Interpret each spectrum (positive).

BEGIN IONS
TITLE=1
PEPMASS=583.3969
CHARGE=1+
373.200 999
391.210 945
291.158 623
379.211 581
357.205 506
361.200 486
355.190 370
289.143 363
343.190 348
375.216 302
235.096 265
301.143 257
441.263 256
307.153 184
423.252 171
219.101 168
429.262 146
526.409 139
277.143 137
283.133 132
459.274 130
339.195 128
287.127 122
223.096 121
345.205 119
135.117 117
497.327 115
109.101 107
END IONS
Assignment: Ion C36H55O6+, likely [M+H]+ of C36H54O6; structure open. It comes off at 10.2 min.
Annotated peaks: 459.274 = C27H39O6+ | 441.263 = C27H37O5+ | 429.262 = C26H37O5+ | 423.252 = C27H35O4+ | 391.210 = C22H31O6+ | 379.211 = C21H31O6+ | 375.216 = C22H31O5+ | 373.200 = C22H29O5+ | 361.200 = C21H29O5+ | 357.205 = C22H29O4+ | 355.190 = C22H27O4+ | 345.205 = C21H29O4+ | 343.190 = C21H27O4+ | 339.195 = C22H27O3+ | 307.153 = C17H23O5+ | 301.143 = C18H21O4+ | 291.158 = C17H23O4+ | 289.143 = C17H21O4+ | 287.127 = C17H19O4+ | 283.133 = C18H19O3+ | 277.143 = C16H21O4+ | 235.096 = C13H15O4+ | 223.096 = C12H15O4+ | 219.101 = C13H15O3+ | 135.117 = C10H15+ | 109.101 = C8H13+

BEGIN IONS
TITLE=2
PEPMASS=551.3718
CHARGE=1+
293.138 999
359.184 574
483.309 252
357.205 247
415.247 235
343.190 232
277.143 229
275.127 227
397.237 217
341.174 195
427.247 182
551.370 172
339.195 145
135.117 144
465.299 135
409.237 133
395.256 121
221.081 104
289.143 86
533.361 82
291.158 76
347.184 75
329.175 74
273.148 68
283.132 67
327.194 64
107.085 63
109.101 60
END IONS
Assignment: Tentative composition C35H51O5+. Class: Prenol lipids. It comes off at 10.3 min.
Annotated peaks: 551.370 = C35H51O5+ precursor | 533.361 = C35H49O4+ | 483.309 = C30H43O5+ | 465.299 = C30H41O4+ | 427.247 = C26H35O5+ | 415.247 = C25H35O5+ | 409.237 = C26H33O4+ | 397.237 = C25H33O4+ | 395.256 = C26H35O3+ | 359.184 = C21H27O5+ | 357.205 = C22H29O4+ | 347.184 = C20H27O5+ | 343.190 = C21H27O4+ | 341.174 = C21H25O4+ | 339.195 = C22H27O3+ | 329.175 = C20H25O4+ | 327.194 = C21H27O3+ | 293.138 = C16H21O5+ | 291.158 = C17H23O4+ | 289.143 = C17H21O4+ | 283.132 = C18H19O3+ | 277.143 = C16H21O4+ | 275.127 = C16H19O4+ | 273.148 = C17H21O3+ | 221.081 = C12H13O4+ | 135.117 = C10H15+ | 109.101 = C8H13+ | 107.085 = C8H11+

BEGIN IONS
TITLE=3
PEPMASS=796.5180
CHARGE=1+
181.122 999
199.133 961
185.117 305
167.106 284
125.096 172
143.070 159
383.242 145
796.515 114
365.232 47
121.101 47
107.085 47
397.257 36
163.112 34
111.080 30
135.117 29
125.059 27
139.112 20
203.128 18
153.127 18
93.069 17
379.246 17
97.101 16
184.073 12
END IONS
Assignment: Putatively Trinactin (C43H70O12, [M+NH4]+): CCC1CC2CCC(O2)C(C)C(=O)OC(CC)CC2CCC(O2)C(C)C(=O)OC(CC)CC2CCC(O2)C(C)C(=O)OC(C)CC2CCC(O2)C(C)C(=O)O1. It comes off at 10.4 min.
Annotated peaks: 796.515 = C43H74NO12+ precursor | 397.257 = C22H37O6+ | 383.242 = C21H35O6+ | 365.232 = C21H33O5+ | 203.128 = C10H19O4+ | 199.133 = C11H19O3+ | 185.117 = C10H17O3+ | 181.122 = C11H17O2+ | 167.106 = C10H15O2+ | 163.112 = C11H15O+ | 153.127 = C10H17O+ | 143.070 = C7H11O3+ | 135.117 = C10H15+ | 125.096 = C8H13O+ | 121.101 = C9H13+ | 111.080 = C7H11O+ | 107.085 = C8H11+ | 93.069 = C7H9+

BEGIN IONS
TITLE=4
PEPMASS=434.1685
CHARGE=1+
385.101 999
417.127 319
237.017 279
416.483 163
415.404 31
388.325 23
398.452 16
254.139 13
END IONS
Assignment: Unassigned. It comes off at 10.4 min.

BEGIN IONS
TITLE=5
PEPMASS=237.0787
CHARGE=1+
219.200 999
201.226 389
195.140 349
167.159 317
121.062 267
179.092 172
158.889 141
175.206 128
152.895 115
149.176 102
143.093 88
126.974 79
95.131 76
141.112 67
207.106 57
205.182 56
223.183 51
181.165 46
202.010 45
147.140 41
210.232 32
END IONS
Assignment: No annotation. It comes off at 10.4 min.

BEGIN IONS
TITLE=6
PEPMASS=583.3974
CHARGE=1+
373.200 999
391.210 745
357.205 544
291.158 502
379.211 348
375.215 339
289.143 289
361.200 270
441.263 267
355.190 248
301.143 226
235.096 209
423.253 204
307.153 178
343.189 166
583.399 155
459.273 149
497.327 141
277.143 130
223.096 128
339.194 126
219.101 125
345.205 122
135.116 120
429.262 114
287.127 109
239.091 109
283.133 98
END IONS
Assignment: Ion C36H55O6+, likely [M+H]+ of C36H54O6; structure open. It comes off at 10.4 min.
Annotated peaks: 583.399 = C36H55O6+ precursor | 497.327 = C31H45O5+ | 459.273 = C27H39O6+ | 441.263 = C27H37O5+ | 429.262 = C26H37O5+ | 423.253 = C27H35O4+ | 391.210 = C22H31O6+ | 379.211 = C21H31O6+ | 375.215 = C22H31O5+ | 373.200 = C22H29O5+ | 361.200 = C21H29O5+ | 357.205 = C22H29O4+ | 355.190 = C22H27O4+ | 345.205 = C21H29O4+ | 343.189 = C21H27O4+ | 339.194 = C22H27O3+ | 307.153 = C17H23O5+ | 301.143 = C18H21O4+ | 291.158 = C17H23O4+ | 289.143 = C17H21O4+ | 287.127 = C17H19O4+ | 283.133 = C18H19O3+ | 277.143 = C16H21O4+ | 239.091 = C12H15O5+ | 235.096 = C13H15O4+ | 223.096 = C12H15O4+ | 219.101 = C13H15O3+ | 135.116 = C10H15+

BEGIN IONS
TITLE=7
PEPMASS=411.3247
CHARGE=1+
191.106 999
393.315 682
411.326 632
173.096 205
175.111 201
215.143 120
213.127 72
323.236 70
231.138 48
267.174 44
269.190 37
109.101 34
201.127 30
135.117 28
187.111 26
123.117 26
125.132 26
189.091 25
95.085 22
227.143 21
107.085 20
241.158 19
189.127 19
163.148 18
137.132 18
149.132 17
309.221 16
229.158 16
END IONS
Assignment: Composition C28H43O2+; not identified further. Class: Steroids and steroid derivatives. It comes off at 10.4 min.
Structure candidates, most likely first: C=C(CCC(C)C1CCC2C3=C(CCC21C)C1(C)CCC(O)CC1=CC3=O)C(C)C as [M+H]+ (in silico) 0.10 | Ergosterol peroxide, CC(C)C(C)C=CC(C)C1CCC2C1(C)CCC1C23C=CC2(CC(O)CCC12C)OO3 as [M+H-H2O]+ 0.04 | something else 0.86
Annotated peaks: 411.326 = C28H43O2+ precursor | 393.315 = C28H41O+ | 323.236 = C23H31O+ | 267.174 = C19H23O+ | 231.138 = C15H19O2+ | 215.143 = C15H19O+ | 213.127 = C15H17O+ | 191.106 = C12H15O2+ | 175.111 = C12H15O+ | 173.096 = C12H13O+

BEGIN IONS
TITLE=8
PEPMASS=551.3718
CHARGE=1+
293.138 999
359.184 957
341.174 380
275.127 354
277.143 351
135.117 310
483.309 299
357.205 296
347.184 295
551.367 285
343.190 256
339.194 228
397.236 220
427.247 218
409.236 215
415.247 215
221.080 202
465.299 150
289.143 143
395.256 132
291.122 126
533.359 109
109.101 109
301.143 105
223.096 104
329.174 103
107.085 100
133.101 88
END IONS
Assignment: Tentative composition C35H51O5+. Class: Prenol lipids. It comes off at 10.5 min.
Annotated peaks: 551.367 = C35H51O5+ precursor | 533.359 = C35H49O4+ | 483.309 = C30H43O5+ | 465.299 = C30H41O4+ | 427.247 = C26H35O5+ | 415.247 = C25H35O5+ | 409.236 = C26H33O4+ | 397.236 = C25H33O4+ | 395.256 = C26H35O3+ | 359.184 = C21H27O5+ | 357.205 = C22H29O4+ | 347.184 = C20H27O5+ | 343.190 = C21H27O4+ | 341.174 = C21H25O4+ | 339.194 = C22H27O3+ | 329.174 = C20H25O4+ | 301.143 = C18H21O4+ | 293.138 = C16H21O5+ | 291.122 = C16H19O5+ | 289.143 = C17H21O4+ | 277.143 = C16H21O4+ | 275.127 = C16H19O4+ | 223.096 = C12H15O4+ | 221.080 = C12H13O4+ | 135.117 = C10H15+ | 133.101 = C10H13+ | 109.101 = C8H13+ | 107.085 = C8H11+

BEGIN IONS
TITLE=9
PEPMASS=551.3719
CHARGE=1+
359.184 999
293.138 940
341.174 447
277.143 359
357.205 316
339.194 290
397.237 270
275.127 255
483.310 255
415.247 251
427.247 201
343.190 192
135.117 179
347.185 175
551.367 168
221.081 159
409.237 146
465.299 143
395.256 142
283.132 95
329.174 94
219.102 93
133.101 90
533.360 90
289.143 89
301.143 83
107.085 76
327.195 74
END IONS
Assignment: Tentative composition C35H51O5+. Class: Prenol lipids. It comes off at 10.6 min.
Annotated peaks: 551.367 = C35H51O5+ precursor | 533.360 = C35H49O4+ | 483.310 = C30H43O5+ | 465.299 = C30H41O4+ | 427.247 = C26H35O5+ | 415.247 = C25H35O5+ | 409.237 = C26H33O4+ | 397.237 = C25H33O4+ | 395.256 = C26H35O3+ | 359.184 = C21H27O5+ | 357.205 = C22H29O4+ | 347.185 = C20H27O5+ | 343.190 = C21H27O4+ | 341.174 = C21H25O4+ | 339.194 = C22H27O3+ | 329.174 = C20H25O4+ | 327.195 = C21H27O3+ | 301.143 = C18H21O4+ | 293.138 = C16H21O5+ | 289.143 = C17H21O4+ | 283.132 = C18H19O3+ | 277.143 = C16H21O4+ | 275.127 = C16H19O4+ | 221.081 = C12H13O4+ | 219.102 = C13H15O3+ | 135.117 = C10H15+ | 133.101 = C10H13+ | 107.085 = C8H11+

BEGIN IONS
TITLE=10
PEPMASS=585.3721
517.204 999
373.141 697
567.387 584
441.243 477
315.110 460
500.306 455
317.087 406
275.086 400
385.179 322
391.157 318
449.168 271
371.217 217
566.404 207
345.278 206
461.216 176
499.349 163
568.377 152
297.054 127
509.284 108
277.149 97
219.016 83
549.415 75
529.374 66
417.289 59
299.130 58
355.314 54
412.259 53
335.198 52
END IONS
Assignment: Not annotated. It comes off at 10.7 min.

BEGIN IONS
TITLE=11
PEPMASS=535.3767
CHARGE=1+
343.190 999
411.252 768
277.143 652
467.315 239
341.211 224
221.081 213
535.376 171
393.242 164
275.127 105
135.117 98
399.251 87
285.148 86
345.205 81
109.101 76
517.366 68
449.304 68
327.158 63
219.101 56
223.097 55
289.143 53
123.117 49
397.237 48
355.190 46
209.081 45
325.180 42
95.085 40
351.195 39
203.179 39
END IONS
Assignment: Tentative composition C35H51O4+. Class: Prenol lipids. It comes off at 10.9 min.
Annotated peaks: 535.376 = C35H51O4+ precursor | 517.366 = C35H49O3+ | 467.315 = C30H43O4+ | 449.304 = C30H41O3+ | 411.252 = C26H35O4+ | 399.251 = C25H35O4+ | 397.237 = C25H33O4+ | 393.242 = C26H33O3+ | 355.190 = C22H27O4+ | 345.205 = C21H29O4+ | 343.190 = C21H27O4+ | 341.211 = C22H29O3+ | 327.158 = C20H23O4+ | 325.180 = C21H25O3+ | 289.143 = C17H21O4+ | 285.148 = C18H21O3+ | 277.143 = C16H21O4+ | 275.127 = C16H19O4+ | 223.097 = C12H15O4+ | 221.081 = C12H13O4+ | 219.101 = C13H15O3+ | 209.081 = C11H13O4+ | 135.117 = C10H15+ | 123.117 = C9H15+ | 109.101 = C8H13+ | 95.085 = C7H11+

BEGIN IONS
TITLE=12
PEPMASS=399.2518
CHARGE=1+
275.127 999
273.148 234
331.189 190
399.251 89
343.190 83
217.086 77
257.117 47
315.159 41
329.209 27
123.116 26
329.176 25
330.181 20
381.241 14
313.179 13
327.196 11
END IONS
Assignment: Composition C25H35O4+; not identified further. It comes off at 10.9 min.
Annotated peaks: 399.251 = C25H35O4+ precursor | 343.190 = C21H27O4+ | 331.189 = C20H27O4+ | 315.159 = C19H23O4+ | 275.127 = C16H19O4+ | 273.148 = C17H21O3+ | 257.117 = C16H17O3+ | 217.086 = C13H13O3+

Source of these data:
Source given for the study: soil microbial community
Mass spectrometer: LTQ Orbitrap Velos Pro
Sample: treatment: rewetting with water to 19% gravimetric water; method: LC-MS/MS positive mode, reversed-phase lipidomics; time: 30 min after wet-up; material: arid grassland soil
Project: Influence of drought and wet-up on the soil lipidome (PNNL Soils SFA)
